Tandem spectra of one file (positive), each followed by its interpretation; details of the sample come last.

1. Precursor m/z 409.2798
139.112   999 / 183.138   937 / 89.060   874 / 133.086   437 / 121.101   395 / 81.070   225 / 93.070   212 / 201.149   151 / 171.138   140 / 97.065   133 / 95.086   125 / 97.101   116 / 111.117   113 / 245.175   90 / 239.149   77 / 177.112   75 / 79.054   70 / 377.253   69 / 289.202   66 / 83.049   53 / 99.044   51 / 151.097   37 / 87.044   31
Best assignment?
C20H41O8+; most likely C20H40O8 as [M+H]+. No structure assigned. (p = 0.99). Observed at 8.2 min.

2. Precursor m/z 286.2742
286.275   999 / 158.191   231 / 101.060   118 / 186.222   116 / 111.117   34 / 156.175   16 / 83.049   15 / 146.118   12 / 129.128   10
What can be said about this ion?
Ion formula C17H36NO2+; adduct and structure open. (p = 0.99). Observed at 8.2 min.
Chance of each structure for C17H36NO2 [M]+: CCCCCCCCCC[N+](C)(C)CCCCC(=O)O (in silico), p=0.11; something else, p=0.89

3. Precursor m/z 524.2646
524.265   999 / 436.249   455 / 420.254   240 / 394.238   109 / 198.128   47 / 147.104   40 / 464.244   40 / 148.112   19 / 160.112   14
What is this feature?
Ion formula probably C30H38NO7+. (p = 0.69). Observed at 8.3 min.

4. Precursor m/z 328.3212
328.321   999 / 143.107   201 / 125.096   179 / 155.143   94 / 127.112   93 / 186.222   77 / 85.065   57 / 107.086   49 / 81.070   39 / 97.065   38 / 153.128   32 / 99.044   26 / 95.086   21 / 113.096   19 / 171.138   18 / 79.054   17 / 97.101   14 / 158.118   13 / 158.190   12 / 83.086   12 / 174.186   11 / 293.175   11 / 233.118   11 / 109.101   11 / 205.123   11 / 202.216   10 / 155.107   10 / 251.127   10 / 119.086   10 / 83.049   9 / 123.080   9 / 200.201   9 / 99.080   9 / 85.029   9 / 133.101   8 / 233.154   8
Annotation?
Ion formula C20H42NO2+; adduct and structure open. (p = 0.99). Observed at 8.3 min.

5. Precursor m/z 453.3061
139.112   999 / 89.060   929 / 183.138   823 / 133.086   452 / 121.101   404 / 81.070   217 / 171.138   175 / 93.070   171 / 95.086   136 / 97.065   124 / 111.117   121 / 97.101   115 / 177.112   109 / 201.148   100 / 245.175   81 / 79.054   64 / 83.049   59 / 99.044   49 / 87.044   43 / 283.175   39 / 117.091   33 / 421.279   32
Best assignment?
C22H45O9+; most likely C22H44O9 as [M+H]+. No structure assigned. (p = 0.97). Observed at 8.3 min.

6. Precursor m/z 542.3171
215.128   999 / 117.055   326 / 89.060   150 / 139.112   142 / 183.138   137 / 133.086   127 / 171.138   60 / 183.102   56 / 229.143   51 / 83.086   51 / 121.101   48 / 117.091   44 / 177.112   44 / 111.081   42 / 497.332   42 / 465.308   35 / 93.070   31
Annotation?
C24H48NO12+; most likely C24H44O12 as [M+NH4]+. No structure assigned. (p = 0.97). Observed at 8.3 min.

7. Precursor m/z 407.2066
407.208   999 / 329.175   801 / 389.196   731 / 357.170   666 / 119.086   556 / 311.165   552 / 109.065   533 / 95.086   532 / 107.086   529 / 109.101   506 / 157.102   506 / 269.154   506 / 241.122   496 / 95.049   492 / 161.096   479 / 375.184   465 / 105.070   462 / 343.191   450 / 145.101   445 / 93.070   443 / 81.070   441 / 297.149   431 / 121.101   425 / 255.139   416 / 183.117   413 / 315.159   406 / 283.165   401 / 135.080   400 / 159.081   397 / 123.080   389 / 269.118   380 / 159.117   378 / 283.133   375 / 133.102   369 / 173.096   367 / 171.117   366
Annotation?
C22H31O7+; most likely C22H30O7 as [M+H]+. No structure assigned. (p = 0.83). Observed at 8.3 min.

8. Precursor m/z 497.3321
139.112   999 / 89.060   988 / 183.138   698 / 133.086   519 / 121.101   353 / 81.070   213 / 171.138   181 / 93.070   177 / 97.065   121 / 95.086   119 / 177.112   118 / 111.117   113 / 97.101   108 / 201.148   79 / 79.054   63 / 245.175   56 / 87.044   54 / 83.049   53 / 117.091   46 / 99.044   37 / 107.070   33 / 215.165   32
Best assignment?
Ion formula C24H49O10+; adduct and structure open. Class: Fatty Acyls. (p = 0.99). Observed at 8.4 min.

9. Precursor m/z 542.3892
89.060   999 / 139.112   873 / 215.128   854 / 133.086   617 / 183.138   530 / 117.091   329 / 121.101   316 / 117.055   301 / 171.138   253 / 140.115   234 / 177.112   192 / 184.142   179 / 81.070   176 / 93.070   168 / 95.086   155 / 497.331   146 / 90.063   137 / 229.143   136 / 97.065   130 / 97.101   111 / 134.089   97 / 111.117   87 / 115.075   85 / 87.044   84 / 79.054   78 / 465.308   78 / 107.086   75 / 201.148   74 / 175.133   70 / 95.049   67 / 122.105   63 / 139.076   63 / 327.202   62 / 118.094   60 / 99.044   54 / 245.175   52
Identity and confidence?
C26H56NO10+; most likely C26H52O10 as [M+NH4]+. No structure assigned. (p = 0.97). Observed at 8.4 min.

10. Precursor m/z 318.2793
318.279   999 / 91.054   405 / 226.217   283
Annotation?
Ion formula C21H36NO+; adduct and structure open. Class: Benzene and substituted derivatives. (p = 1.00). Observed at 8.4 min.

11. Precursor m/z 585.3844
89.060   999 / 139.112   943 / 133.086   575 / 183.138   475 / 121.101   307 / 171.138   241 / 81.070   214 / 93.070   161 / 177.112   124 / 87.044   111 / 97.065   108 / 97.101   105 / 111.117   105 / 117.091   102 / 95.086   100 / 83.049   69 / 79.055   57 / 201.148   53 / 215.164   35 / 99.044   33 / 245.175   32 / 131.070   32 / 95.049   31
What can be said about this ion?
Ion formula C28H57O12+; adduct and structure open. (p = 0.98). Observed at 8.5 min.

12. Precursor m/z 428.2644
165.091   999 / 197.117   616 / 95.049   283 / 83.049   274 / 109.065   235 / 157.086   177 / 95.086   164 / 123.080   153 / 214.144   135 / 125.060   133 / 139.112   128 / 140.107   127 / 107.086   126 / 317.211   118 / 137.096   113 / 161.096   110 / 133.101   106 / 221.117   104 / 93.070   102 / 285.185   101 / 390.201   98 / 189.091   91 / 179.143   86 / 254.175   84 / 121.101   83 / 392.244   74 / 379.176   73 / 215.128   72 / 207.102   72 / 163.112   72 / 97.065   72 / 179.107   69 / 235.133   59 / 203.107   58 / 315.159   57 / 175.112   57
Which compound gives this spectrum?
Ion formula C22H38NO7+; adduct and structure open. (p = 1.00). Observed at 8.5 min.

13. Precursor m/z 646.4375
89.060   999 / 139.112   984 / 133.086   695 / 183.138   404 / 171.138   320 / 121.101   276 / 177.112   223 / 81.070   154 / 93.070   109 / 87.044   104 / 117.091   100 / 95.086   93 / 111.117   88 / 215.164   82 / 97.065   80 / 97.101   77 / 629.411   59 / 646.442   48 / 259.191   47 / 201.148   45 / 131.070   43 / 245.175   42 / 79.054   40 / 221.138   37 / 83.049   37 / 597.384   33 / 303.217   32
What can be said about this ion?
C30H64NO13+; most likely C30H60O13 as [M+NH4]+. No structure assigned. (p = 1.00). Observed at 8.5 min.

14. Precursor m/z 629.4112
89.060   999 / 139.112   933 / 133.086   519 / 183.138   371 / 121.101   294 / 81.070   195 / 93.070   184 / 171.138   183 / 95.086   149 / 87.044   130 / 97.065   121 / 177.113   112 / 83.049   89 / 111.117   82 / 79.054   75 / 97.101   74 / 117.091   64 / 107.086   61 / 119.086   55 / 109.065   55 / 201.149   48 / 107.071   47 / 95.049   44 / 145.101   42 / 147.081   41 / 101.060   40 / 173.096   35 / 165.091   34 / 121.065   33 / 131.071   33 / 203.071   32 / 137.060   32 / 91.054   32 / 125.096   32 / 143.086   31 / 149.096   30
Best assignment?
Ion formula C30H61O13+; adduct and structure open. (p = 0.97). Observed at 8.5 min.

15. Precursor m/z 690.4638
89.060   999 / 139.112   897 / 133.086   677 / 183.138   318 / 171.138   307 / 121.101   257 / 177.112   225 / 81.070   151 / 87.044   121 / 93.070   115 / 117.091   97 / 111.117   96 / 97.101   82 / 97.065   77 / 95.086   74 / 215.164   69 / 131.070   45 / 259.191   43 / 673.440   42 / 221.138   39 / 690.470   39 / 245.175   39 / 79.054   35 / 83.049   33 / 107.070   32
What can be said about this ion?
C32H68NO14+; most likely C32H64O14 as [M+NH4]+. No structure assigned. (p = 1.00). Observed at 8.5 min.

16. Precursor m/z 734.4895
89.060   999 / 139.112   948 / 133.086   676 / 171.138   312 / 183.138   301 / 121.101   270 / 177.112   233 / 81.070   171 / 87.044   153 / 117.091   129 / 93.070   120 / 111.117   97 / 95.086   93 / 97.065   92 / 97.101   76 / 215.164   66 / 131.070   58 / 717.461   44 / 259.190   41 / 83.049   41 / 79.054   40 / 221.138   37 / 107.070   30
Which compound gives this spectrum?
C34H72NO15+; most likely C34H68O15 as [M+NH4]+. No structure assigned. Class: Fatty Acyls. (p = 0.99). Observed at 8.5 min.

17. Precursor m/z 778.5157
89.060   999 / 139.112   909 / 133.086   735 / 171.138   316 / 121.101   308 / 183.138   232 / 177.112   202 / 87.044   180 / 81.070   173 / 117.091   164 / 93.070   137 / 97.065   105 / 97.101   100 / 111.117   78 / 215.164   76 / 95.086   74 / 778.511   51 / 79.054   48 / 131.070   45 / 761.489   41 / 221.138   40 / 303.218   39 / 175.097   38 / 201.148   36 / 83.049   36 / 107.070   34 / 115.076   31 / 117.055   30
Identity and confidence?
C36H76NO16+; most likely C36H72O16 as [M+NH4]+. No structure assigned. (p = 0.97). Observed at 8.6 min.

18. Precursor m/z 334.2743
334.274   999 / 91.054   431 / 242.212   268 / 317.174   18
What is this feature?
C21H36NO2+; most likely C21H36NO2 as [M]+. No structure assigned. Class: Benzene and substituted derivatives. (p = 0.92). Observed at 8.6 min.
Chance of each structure for C21H36NO2 [M]+: C[N+](C)(CCCCCCCCCCCC(=O)O)Cc1ccccc1 (in silico), p=0.19; benzyl-(2-decoxy-2-oxoethyl)-dimethylazanium, CCCCCCCCCCOC(=O)C[N+](C)(C)Cc1ccccc1, p=0.05; something else, p=0.76

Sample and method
Source given for the study: environmental samples
Acquired on: Q Exactive
Preparation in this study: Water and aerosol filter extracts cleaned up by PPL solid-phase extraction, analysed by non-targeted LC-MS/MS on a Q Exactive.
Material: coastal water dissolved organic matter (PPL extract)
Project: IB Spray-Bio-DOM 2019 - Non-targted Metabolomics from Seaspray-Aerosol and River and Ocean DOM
